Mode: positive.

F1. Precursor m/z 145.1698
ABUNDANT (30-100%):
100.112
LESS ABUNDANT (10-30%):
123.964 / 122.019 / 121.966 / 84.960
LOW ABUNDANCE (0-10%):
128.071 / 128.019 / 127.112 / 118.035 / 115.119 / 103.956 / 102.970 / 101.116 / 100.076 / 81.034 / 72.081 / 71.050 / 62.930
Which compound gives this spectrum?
C8H21N2+; most likely C8H20N2 as [M+H]+. No structure assigned. Likely class: Organonitrogen compounds. It comes off at 136 s.
Ranked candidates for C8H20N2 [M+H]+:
N,N'-diethylbutane-1,4-diamine, CCNCCCCNCC, p=27%
none of these, p=73%
Fragment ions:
100.112 C6H14N+ (C2H7N lost)
72.081 C4H10N+ (C4H11N lost)

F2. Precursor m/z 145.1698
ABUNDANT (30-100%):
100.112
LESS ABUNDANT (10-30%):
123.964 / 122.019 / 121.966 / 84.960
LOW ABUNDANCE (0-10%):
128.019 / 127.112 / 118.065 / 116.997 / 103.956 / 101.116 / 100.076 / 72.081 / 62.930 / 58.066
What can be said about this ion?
C8H21N2+; most likely C8H20N2 as [M+H]+. No structure assigned. Likely class: Organonitrogen compounds. It comes off at 168 s.
Ranked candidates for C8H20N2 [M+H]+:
N,N'-diethylbutane-1,4-diamine, CCNCCCCNCC, p=28%
none of these, p=72%
Fragment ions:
100.112 C6H14N+ (C2H7N lost)
72.081 C4H10N+ (C4H11N lost)
58.066 C3H8N+ (C5H13N lost)

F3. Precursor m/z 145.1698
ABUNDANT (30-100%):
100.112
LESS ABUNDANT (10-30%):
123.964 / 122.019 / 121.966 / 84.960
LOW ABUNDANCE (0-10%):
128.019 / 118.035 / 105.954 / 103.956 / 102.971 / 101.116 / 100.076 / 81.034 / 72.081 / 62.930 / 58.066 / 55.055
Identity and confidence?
C8H21N2+; most likely C8H20N2 as [M+H]+. No structure assigned. It comes off at 179 s.
Ranked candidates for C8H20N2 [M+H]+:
N,N'-diethylbutane-1,4-diamine, CCNCCCCNCC, p=28%
none of these, p=72%
Fragment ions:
100.112 C6H14N+ (C2H7N lost)
72.081 C4H10N+ (C4H11N lost)
58.066 C3H8N+ (C5H13N lost)

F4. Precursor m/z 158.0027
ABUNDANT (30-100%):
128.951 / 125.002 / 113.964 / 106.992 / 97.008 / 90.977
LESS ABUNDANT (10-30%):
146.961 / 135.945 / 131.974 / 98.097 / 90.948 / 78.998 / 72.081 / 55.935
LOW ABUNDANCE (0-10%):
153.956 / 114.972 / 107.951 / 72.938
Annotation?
Unknown. It comes off at 190 s.

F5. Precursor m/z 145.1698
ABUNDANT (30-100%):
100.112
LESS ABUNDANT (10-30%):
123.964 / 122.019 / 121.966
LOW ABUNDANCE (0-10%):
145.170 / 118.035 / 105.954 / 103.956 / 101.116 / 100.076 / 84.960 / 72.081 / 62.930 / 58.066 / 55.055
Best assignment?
C8H21N2+; most likely C8H20N2 as [M+H]+. No structure assigned. Likely class: Organonitrogen compounds. It comes off at 191 s.
Ranked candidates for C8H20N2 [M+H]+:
N,N'-diethylbutane-1,4-diamine, CCNCCCCNCC, p=28%
none of these, p=72%
Fragment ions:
145.170 precursor
100.112 C6H14N+ (C2H7N lost)
72.081 C4H10N+ (C4H11N lost)
58.066 C3H8N+ (C5H13N lost)
55.055 C4H7+ (C4H14N2 lost)

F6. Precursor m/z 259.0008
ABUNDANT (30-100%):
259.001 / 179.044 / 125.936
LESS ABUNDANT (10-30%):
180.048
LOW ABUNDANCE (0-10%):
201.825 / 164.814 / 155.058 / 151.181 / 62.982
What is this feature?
No annotation. It comes off at 193 s.

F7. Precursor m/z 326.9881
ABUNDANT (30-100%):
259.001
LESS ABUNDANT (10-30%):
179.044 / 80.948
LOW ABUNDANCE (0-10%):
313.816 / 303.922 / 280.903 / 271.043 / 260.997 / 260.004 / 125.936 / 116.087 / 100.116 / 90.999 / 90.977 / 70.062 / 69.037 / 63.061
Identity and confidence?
Not annotated. It comes off at 193 s.

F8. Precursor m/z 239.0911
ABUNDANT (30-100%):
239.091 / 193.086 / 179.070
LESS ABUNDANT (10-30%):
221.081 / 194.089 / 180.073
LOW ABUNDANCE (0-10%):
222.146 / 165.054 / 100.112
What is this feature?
C12H15O5+; most likely C12H14O5 as [M+H]+. No structure assigned. It comes off at 205 s.
Ranked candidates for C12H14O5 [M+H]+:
3-carboxy-4-methyl-5-propylene-2-furanpropanoic acid, CC=Cc1oc(CCC(=O)O)c(C(=O)O)c1C, p=19%
3,4-dimethyl-5-carboxyethyl-2-furanacrylic acid, Cc1c(C=CC(=O)O)oc(CCC(=O)O)c1C, p=14%
CC1=CC(=O)C(CC(=O)O)(CC(=O)O)C(C)=C1, p=4%
CC1=CC=C(C)C(CC(=O)O)(CC(=O)O)C1=O, p=3%
none of these, p=60%
Fragment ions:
239.091 precursor
221.081 C12H13O4+ (H2O lost)
193.086 C11H13O3+ (CH2O2 lost)
179.070 C10H11O3+ (C2H4O2 lost)
165.054 C9H9O3+ (C3H6O2 lost)

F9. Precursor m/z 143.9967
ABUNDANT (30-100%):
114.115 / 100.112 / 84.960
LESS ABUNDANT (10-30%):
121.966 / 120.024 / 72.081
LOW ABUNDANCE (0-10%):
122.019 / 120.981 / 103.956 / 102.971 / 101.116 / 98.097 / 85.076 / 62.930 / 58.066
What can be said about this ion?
Unassigned. It comes off at 213 s.

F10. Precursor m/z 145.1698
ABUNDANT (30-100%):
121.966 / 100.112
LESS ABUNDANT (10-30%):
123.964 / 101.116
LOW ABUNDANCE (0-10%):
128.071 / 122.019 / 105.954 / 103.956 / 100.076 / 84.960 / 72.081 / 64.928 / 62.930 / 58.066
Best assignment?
C8H21N2+; most likely C8H20N2 as [M+H]+. No structure assigned. Likely class: Organonitrogen compounds. It comes off at 218 s.
Ranked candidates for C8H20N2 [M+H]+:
N,N'-diethylbutane-1,4-diamine, CCNCCCCNCC, p=28%
none of these, p=72%
Fragment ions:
100.112 C6H14N+ (C2H7N lost)
72.081 C4H10N+ (C4H11N lost)
58.066 C3H8N+ (C5H13N lost)

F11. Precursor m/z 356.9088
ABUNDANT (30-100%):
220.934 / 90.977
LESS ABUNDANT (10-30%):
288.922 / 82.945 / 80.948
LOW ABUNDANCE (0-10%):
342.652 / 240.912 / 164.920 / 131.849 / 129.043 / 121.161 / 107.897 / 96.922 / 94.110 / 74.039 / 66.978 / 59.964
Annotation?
Unknown. It comes off at 222 s.

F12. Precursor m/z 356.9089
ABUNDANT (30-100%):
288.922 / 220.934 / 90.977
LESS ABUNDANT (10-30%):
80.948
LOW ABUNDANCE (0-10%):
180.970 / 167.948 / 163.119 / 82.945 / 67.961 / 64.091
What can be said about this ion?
Not annotated. It comes off at 238 s.

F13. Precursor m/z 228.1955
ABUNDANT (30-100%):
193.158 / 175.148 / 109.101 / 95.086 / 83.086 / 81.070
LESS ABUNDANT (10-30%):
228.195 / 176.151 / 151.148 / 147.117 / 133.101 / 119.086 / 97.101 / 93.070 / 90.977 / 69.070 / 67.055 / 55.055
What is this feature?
Ion formula C13H26NO2+; adduct and structure open. Likely class: Fatty Acyls. It comes off at 239 s.
Fragment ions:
228.195 precursor
193.158 C13H21O+ (H2O + NH3 lost)
175.148 C13H19+ (2 H2O + NH3 lost)
151.148 C11H19+ (C2H7NO2 lost)
147.117 C11H15+ (C2H11NO2 lost)
133.101 C10H13+ (C3H13NO2 lost)
119.086 C9H11+ (C4H15NO2 lost)
109.101 C8H13+ (C5H13NO2 lost)
97.101 C7H13+ (C6H13NO2 lost)
95.086 C7H11+ (C6H15NO2 lost)
93.070 C7H9+ (C6H17NO2 lost)
83.086 C6H11+ (C7H15NO2 lost)
81.070 C6H9+ (C7H17NO2 lost)
69.070 C5H9+ (C8H17NO2 lost)
67.055 C5H7+ (C8H19NO2 lost)
55.055 C4H7+ (C9H19NO2 lost)

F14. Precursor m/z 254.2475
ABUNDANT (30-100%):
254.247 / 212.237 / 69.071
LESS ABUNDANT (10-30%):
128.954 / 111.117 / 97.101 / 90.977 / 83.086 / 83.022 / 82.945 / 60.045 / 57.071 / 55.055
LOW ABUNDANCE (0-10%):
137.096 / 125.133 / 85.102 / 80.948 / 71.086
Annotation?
Ion formula C16H32NO+; adduct and structure open. It comes off at 265 s.
Ranked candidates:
N-[(Z)-tetradec-9-enyl]acetamide, CCCCC=CCCCCCCCCNC(C)=O as [M+H]+, p=12%
N-(3-hydroxytetradecan-2-yl)acetamide, CCCCCCCCCCCC(O)C(C)NC(C)=O as [M+H-H2O]+, p=7%
none of these, p=81%
Fragment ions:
254.247 precursor
212.237 C14H30N+ (C2H2O lost)
137.096 C9H13O+ (C7H19N lost)
125.133 C9H17+ (C7H15NO lost)
111.117 C8H15+ (C8H17NO lost)
97.101 C7H13+ (C9H19NO lost)
85.102 C6H13+ (C10H19NO lost)
83.086 C6H11+ (C10H21NO lost)
71.086 C5H11+ (C11H21NO lost)
69.071 C5H9+ (C11H23NO lost)
60.045 C2H6NO+ (C14H26 lost)
57.071 C4H9+ (C12H23NO lost)
55.055 C4H7+ (C12H25NO lost)

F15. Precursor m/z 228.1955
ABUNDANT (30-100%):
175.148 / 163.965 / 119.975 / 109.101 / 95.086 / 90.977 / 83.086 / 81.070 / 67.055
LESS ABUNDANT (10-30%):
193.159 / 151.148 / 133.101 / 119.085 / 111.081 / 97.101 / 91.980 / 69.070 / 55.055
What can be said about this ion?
Ion formula C13H26NO2+; adduct and structure open. It comes off at 287 s.
Fragment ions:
193.159 C13H21O+ (H2O + NH3 lost)
175.148 C13H19+ (2 H2O + NH3 lost)
151.148 C11H19+ (C2H7NO2 lost)
133.101 C10H13+ (C3H13NO2 lost)
119.085 C9H11+ (C4H15NO2 lost)
111.081 C7H11O+ (C6H15NO lost)
109.101 C8H13+ (C5H13NO2 lost)
97.101 C7H13+ (C6H13NO2 lost)
95.086 C7H11+ (C6H15NO2 lost)
83.086 C6H11+ (C7H15NO2 lost)
81.070 C6H9+ (C7H17NO2 lost)
69.070 C5H9+ (C8H17NO2 lost)
67.055 C5H7+ (C8H19NO2 lost)
55.055 C4H7+ (C9H19NO2 lost)

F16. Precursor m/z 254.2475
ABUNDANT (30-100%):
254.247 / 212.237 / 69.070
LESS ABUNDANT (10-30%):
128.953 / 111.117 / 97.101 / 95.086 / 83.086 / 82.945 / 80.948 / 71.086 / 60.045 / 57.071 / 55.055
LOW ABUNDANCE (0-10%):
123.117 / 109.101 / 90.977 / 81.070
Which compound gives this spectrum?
Ion formula C16H32NO+; adduct and structure open. It comes off at 289 s.
Ranked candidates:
N-[(Z)-tetradec-9-enyl]acetamide, CCCCC=CCCCCCCCCNC(C)=O as [M+H]+, p=12%
N-(3-hydroxytetradecan-2-yl)acetamide, CCCCCCCCCCCC(O)C(C)NC(C)=O as [M+H-H2O]+, p=7%
none of these, p=81%
Fragment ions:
254.247 precursor
212.237 C14H30N+ (C2H2O lost)
123.117 C9H15+ (C7H17NO lost)
111.117 C8H15+ (C8H17NO lost)
109.101 C8H13+ (C8H19NO lost)
97.101 C7H13+ (C9H19NO lost)
95.086 C7H11+ (C9H21NO lost)
83.086 C6H11+ (C10H21NO lost)
81.070 C6H9+ (C10H23NO lost)
71.086 C5H11+ (C11H21NO lost)
69.070 C5H9+ (C11H23NO lost)
60.045 C2H6NO+ (C14H26 lost)
57.071 C4H9+ (C12H23NO lost)
55.055 C4H7+ (C12H25NO lost)

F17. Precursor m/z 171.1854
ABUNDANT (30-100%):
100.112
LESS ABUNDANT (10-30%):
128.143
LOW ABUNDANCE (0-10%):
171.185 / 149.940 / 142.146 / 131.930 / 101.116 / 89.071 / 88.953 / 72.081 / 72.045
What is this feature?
C10H23N2+; most likely C10H22N2 as [M+H]+. No structure assigned. It comes off at 311 s.
Fragment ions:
171.185 precursor
128.143 C8H18N+ (C2H5N lost)
100.112 C6H14N+ (C4H9N lost)

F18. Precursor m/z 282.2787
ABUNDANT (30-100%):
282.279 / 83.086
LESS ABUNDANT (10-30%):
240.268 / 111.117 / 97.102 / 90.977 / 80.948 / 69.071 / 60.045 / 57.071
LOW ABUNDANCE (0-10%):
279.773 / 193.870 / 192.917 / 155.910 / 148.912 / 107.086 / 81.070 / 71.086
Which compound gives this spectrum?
Ion formula C18H36NO+; adduct and structure open. It comes off at 330 s.
Fragment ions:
282.279 precursor
240.268 C16H34N+ (C2H2O lost)
111.117 C8H15+ (C10H21NO lost)
107.086 C8H11+ (C10H25NO lost)
97.102 C7H13+ (C11H23NO lost)
83.086 C6H11+ (C12H25NO lost)
81.070 C6H9+
71.086 C5H11+
69.071 C5H9+
60.045 C2H6NO+
57.071 C4H9+

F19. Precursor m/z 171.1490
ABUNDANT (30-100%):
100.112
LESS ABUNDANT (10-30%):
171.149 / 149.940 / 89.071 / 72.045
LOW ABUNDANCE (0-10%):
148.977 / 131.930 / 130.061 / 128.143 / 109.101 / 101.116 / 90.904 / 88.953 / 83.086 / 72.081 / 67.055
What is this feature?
C9H19N2O+; most likely C9H18N2O as [M+H]+. No structure assigned. It comes off at 356 s.
Ranked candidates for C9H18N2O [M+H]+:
2-amino-N-cyclohexylpropanamide, CC(N)C(=O)NC1CCCCC1, p=21%
none of these, p=79%
Fragment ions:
171.149 precursor
128.143 C8H18N+ (HNCO lost)
109.101 C8H13+ (CH6N2O lost)
100.112 C6H14N+ (C3H5NO lost)
89.071 C3H9N2O+ (C6H10 lost)
83.086 C6H11+ (C3H8N2O lost)
72.081 C4H10N+ (C5H9NO lost)
72.045 C3H6NO+ (C6H13N lost)

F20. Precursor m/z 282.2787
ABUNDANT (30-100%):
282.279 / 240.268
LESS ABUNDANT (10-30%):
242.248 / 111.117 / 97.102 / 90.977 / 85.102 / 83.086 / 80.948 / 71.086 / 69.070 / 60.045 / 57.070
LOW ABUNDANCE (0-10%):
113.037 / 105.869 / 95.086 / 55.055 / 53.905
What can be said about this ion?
Ion formula C18H36NO+; adduct and structure open. It comes off at 362 s.
Fragment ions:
282.279 precursor
242.248 C15H32NO+ (C3H4 lost)
240.268 C16H34N+ (C2H2O lost)
111.117 C8H15+ (C10H21NO lost)
97.102 C7H13+ (C11H23NO lost)
95.086 C7H11+ (C11H25NO lost)
85.102 C6H13+ (C12H23NO lost)
83.086 C6H11+ (C12H25NO lost)
71.086 C5H11+
69.070 C5H9+
60.045 C2H6NO+
57.070 C4H9+
55.055 C4H7+

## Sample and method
Organism or sample type: Homo sapiens
Mass spectrometer: Q Exactive
Study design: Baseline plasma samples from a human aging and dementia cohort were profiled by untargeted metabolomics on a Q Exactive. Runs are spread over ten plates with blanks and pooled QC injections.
Material: blood plasma
Dataset: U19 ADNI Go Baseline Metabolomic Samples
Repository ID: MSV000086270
